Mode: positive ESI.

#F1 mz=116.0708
70.0653 100.0 C4H8N+ loss of CH2O2 / 116.0709 10.7 C5H10NO2+ precursor
What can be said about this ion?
The ion is C5H10NO2+. Class: Carboxylic acids and derivatives. Possibly formed in the source. Retention 598 s. Energy setting: 57.

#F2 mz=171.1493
55.0545 33.9 C4H7+ / 72.0445 100.0 C3H6NO+ loss of C6H13N / 83.0856 17.2 C6H11+ loss of C3H8N2O / 89.0711 64.1 C3H9N2O+ loss of C6H10 / 171.1494 81.5 C9H19N2O+ precursor
Annotation?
Likely formula C9H18N2O ([M+H]+, ion C9H19N2O+). Retention 590 s. Energy setting: 57.
Candidates for C9H18N2O [M+H]+, with the chance of each: 3-Cyclohexyl-1,1-dimethylurea, CN(C)C(=O)NC1CCCCC1 (0.28); something else (0.72)

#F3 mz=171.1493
55.0546 31.1 C4H7+ / 72.0445 100.0 C3H6NO+ loss of C6H13N / 83.0854 19.9 C6H11+ loss of C3H8N2O / 89.0711 66.6 C3H9N2O+ loss of C6H10 / 171.1497 68.2 C9H19N2O+ precursor
What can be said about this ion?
Likely formula C9H18N2O ([M+H]+, ion C9H19N2O+). Retention 597 s. Energy setting: 57.
Candidates for C9H18N2O [M+H]+, with the chance of each: 3-Cyclohexyl-1,1-dimethylurea, CN(C)C(=O)NC1CCCCC1 (0.28); something else (0.72)

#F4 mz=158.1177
50.0154 5.8 / 51.0233 10.6 C4H3+ / 53.0389 66.6 C4H5+ / 77.0387 18.5 C6H5+ loss of C2H11NO2 / 81.0336 7.6 C5H5O+ loss of C3H11NO / 95.0493 100.0 C6H7O+ loss of C2H9NO / 105.0449 37.4 / 141.0007 43.2
Identity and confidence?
The ion is C8H16NO2+. Retention 588 s. Energy setting: 57.

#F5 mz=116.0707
70.0653 100.0 C4H8N+ loss of CH2O2 / 116.0709 14.4 C5H10NO2+ precursor
Best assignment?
The ion is C5H10NO2+. Class: Carboxylic acids and derivatives. Possibly formed in the source. Retention 593 s. Energy setting: 57.

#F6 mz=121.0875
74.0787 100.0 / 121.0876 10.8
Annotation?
Unassigned. Retention 596 s. Energy setting: 57.

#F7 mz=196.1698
55.0546 4.7 C4H7+ / 56.0497 0.8 C3H6N+ / 67.0544 4.9 C5H7+ / 69.0700 2.1 C5H9+ / 70.0652 1.2 C4H8N+ / 79.0543 1.7 C6H7+ / 81.0700 3.8 C6H9+ / 84.0445 3.2 C4H6NO+ / 84.0810 0.8 C5H10N+ / 91.0542 1.0 C7H7+ / 93.0698 0.9 C7H9+ / 95.0856 3.6 C7H11+ / 178.1589 0.8 C12H20N+ loss of H2O / 196.1699 100.0 C12H22NO+ precursor
Best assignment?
Likely formula C12H21NO ([M+H]+, ion C12H22NO+). Retention 596 s. Energy setting: 57.
Candidates for C12H21NO [M+H]+, with the chance of each: 5-[(E)-oct-1-enyl]pyrrolidin-2-one, CCCCCCC=CC1CCC(=O)N1 (0.17); something else (0.83)

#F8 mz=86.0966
56.0498 5.8 C3H6N+ loss of C2H6 / 57.0576 11.9 / 58.0653 6.1 C3H8N+ loss of C2H4 / 69.0336 13.6 / 69.0701 33.7 C5H9+ loss of NH3 / 86.0966 100.0 C5H12N+ precursor
Which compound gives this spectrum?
The ion is C5H12N+. Possibly formed in the source. Retention 597 s. Energy setting: 57.

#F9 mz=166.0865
91.0542 4.2 C7H7+ benzyl/tropylium / 103.0544 28.9 C8H7+ loss of CH5NO2 / 120.0809 100.0 C8H10N+ phenylalanine immonium
Best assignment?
Phenylalanine, C9H11NO2, [M+H]+, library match (level 2). SMILES NC(Cc1ccccc1)C(=O)O. Belongs to Carboxylic acids and derivatives. Retention 587 s. Energy setting: 57.

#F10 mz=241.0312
50.9912 7.6 / 73.0286 7.6 C3H5O2+ / 74.0060 100.0 C2H4NS+ / 74.0238 88.5 C2H4NO2+ / 76.0216 10.6 C2H6NS+ / 120.0115 80.7 C3H6NO2S+ / 122.0274 35.4 C3H8NO2S+ / 151.9837 79.1 C3H6NO2S2+ loss of C3H7NO2 / 169.7940 9.6 / 195.0258 10.0 C5H11N2O2S2+ loss of CH2O2 / 214.9732 7.9 / 241.0321 52.3 C6H13N2O4S2+ precursor
Which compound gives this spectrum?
[M+H]+ of Cystine (C6H12N2O4S2); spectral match. NC(CSSCC(N)C(=O)O)C(=O)O. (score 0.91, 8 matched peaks). Retention 592 s. Energy setting: 57.

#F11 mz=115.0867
70.0653 100.0 C4H8N+ loss of CH3NO / 97.0762 4.3 C5H9N2+ loss of H2O / 115.0867 10.6 C5H11N2O+ precursor
Identity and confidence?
The ion is C5H11N2O+. Class: Carboxylic acids and derivatives. Retention 594 s. Energy setting: 57.
Candidates, with the chance of each: 3-aminopiperidin-2-one, NC1CCCNC1=O as [M+H]+ (0.38); Ornithine, NCCCC(N)C(=O)O as [M+H-H2O]+ (0.25); something else (0.37)

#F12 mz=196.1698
55.0180 1.1 C3H3O+ / 55.0545 7.6 C4H7+ / 67.0544 6.9 C5H7+ / 69.0700 2.9 C5H9+ / 70.0652 1.9 C4H8N+ / 79.0543 3.0 C6H7+ / 81.0700 6.6 C6H9+ / 83.0856 2.0 C6H11+ / 84.0445 5.6 C4H6NO+ / 91.0540 1.4 C7H7+ / 93.0700 2.0 C7H9+ / 95.0856 5.9 C7H11+ / 105.0700 1.2 C8H9+ loss of C4H13NO / 196.1698 100.0 C12H22NO+ precursor
Best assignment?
Likely formula C12H21NO ([M+H]+, ion C12H22NO+). Retention 592 s. Energy setting: 57.
Candidates for C12H21NO [M+H]+, with the chance of each: 5-[(E)-oct-1-enyl]pyrrolidin-2-one, CCCCCCC=CC1CCC(=O)N1 (0.16); something else (0.84)

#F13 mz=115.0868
70.0653 100.0 C4H8N+ loss of CH3NO / 97.0761 5.9 C5H9N2+ loss of H2O / 115.0867 9.5 C5H11N2O+ precursor
Best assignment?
The ion is C5H11N2O+. Class: Carboxylic acids and derivatives. Retention 599 s. Energy setting: 57.
Candidates, with the chance of each: 3-aminopiperidin-2-one, NC1CCCNC1=O as [M+H]+ (0.34); Ornithine, NCCCC(N)C(=O)O as [M+H-H2O]+ (0.28); prolinamide, NC(=O)C1CCCN1 as [M+H]+ (0.07); something else (0.31)

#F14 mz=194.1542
55.0546 1.5 C4H7+ / 67.0544 3.8 C5H7+ / 70.0653 3.5 C4H8N+ / 79.0544 2.7 C6H7+ / 81.0700 3.6 C6H9+ / 84.0446 2.0 C4H6NO+ / 84.0810 1.9 C5H10N+ / 91.0543 1.6 C7H7+ / 93.0699 2.3 C7H9+ / 98.0602 2.5 C5H8NO+ loss of C7H12 / 107.0495 1.3 C7H7O+ loss of C5H13N / 135.0444 2.0 / 188.9245 2.7 / 194.1542 100.0 C12H20NO+ precursor
Which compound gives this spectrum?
Likely formula C12H19NO ([M+H]+, ion C12H20NO+). Retention 595 s. Energy setting: 57.
Candidates for C12H19NO [M+H]+, with the chance of each: 1-azatricyclo[7.3.1.05,13]tridecan-2-one, O=C1CCC2CCCC3CCCN1C32 (0.15); 4-methyl-9-azatricyclo[7.3.0.03,5]dodecan-8-one, CC1C2CCC(=O)N3CCCC3CC12 (0.06); C=CCC1CCCC(=O)N2CCCC12 (0.05); something else (0.74)

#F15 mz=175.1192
60.0559 30.5 / 70.0653 100.0 C4H8N+ / 116.0708 24.0 C5H10NO2+ (piece *CCCC(N)C(=O)O) / 130.0975 8.5 C5H12N3O+ loss of CH3NO / 158.0928 6.8 C6H12N3O2+ loss of NH3 / 175.1191 40.4 C6H15N4O2+ precursor
What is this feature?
Putatively Arginine (C6H14N4O2, [M+H]+): N=C(N)NCCCC(N)C(=O)O. (Carboxylic acids and derivatives). Retention 594 s. Energy setting: 57.

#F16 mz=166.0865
103.0544 25.2 C8H7+ loss of CH5NO2 / 120.0810 100.0 C8H10N+ loss of CH2O2
Identity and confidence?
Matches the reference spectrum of Phenylalanine. Formula C9H11NO2, ion [M+H]+, structure NC(Cc1ccccc1)C(=O)O. Retention 598 s. Energy setting: 57.

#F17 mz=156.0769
56.0497 5.2 C3H6N+ / 82.0527 6.5 / 83.0605 18.8 C4H7N2+ (piece *Cc1cnc[nH]1) / 93.0449 10.3 C5H5N2+ loss of CH5NO2 / 95.0604 7.8 C5H7N2+ loss of CH3NO2 / 110.0714 100.0 C5H8N3+ histidine immonium / 156.0769 14.7 C6H10N3O2+ precursor
Best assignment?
Neutral formula C6H9N3O2 ([M+H]+); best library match histidine, SMILES NC(Cc1cnc[nH]1)C(=O)O. Belongs to Organic acids and derivatives > Carboxylic acids and derivatives. Retention 593 s. Energy setting: 57.

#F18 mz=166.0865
103.0543 22.4 C8H7+ loss of CH5NO2 / 120.0809 100.0 C8H10N+ loss of CH2O2
Identity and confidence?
Neutral formula C9H11NO2 ([M+H]+); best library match Phenylalanine, SMILES NC(Cc1ccccc1)C(=O)O. (Organic acids and derivatives > Carboxylic acids and derivatives). Retention 593 s. Energy setting: 57.

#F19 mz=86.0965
53.0026 3.4 / 56.0498 5.4 C3H6N+ loss of C2H6 / 57.0575 12.9 / 58.0654 3.5 C3H8N+ loss of C2H4 / 68.0497 2.5 / 69.0337 10.5 / 69.0700 26.8 C5H9+ loss of NH3 / 86.0965 100.0 C5H12N+ precursor
Identity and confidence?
The ion is C5H12N+. Possibly formed in the source. Retention 592 s. Energy setting: 57.

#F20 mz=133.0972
70.0654 100.0 C4H8N+ loss of CH5NO2 / 71.0494 98.0 C4H7O+ loss of CH6N2O / 86.0966 34.3 / 87.0261 25.0 / 87.0994 93.6 / 88.0214 22.9 / 89.9587 17.9
Best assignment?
Likely formula C5H12N2O2 ([M+H]+, ion C5H13N2O2+). Class: Carboxylic acids and derivatives. Retention 591 s. Energy setting: 57.
Candidates for C5H12N2O2 [M+H]+, with the chance of each: Ornithine, NCCCC(N)C(=O)O (0.23); 5-amino-2-hydroxypentanamide, NCCCC(O)C(N)=O (in silico) (0.04); something else (0.73)

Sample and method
Source given for the study: Eggerthella lenta
MS platform: Thermo Q Exactive HF hybrid Orbitrap
This injection: material: Bacterial culture supernatant; chromatography: HILIC; ACQUITY UPLC BEH Amide (150 x 2.1mm,1.7um); sample: HR_2243_TP3i_1; time point: TP3; time: 44
Title: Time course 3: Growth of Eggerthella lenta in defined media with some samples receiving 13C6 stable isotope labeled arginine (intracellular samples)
